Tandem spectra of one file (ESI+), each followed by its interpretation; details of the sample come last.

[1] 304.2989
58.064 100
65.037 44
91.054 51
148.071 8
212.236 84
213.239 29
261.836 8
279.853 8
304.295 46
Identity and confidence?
Main product ions: 212.236 C14H30N+, 91.054 C7H7+, 65.037 C5H5+, 58.064 C3H8N+. [M]+ of C21H38N: Benzododecinium, CCCCCCCCCCCC[N+](C)(C)Cc1ccccc1, or an isomer much like it. Likely class: Benzene and substituted derivatives. Observed at 1173 s. CE 20.
Structure candidates for C21H38N [M]+, most likely first: 91% Benzododecinium, CCCCCCCCCCCC[N+](C)(C)Cc1ccccc1 | 9% other

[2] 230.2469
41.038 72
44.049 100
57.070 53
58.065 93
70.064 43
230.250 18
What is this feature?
Ion C14H32NO+, likely [M+H]+ of C14H31NO; structure open. Observed at 1176 s. CE 20.

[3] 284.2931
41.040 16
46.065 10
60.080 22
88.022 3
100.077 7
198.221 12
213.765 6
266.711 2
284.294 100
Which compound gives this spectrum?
Composition C18H38NO+; not identified further. Observed at 1178 s. CE 20.

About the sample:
Organism or sample type: Homo sapiens
Instrument: Bruker TIMS tof MS
Preparation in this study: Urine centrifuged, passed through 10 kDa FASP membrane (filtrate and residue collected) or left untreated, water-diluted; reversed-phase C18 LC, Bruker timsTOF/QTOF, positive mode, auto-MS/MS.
Material: urine
Extract: FASP residue (concentrate)
This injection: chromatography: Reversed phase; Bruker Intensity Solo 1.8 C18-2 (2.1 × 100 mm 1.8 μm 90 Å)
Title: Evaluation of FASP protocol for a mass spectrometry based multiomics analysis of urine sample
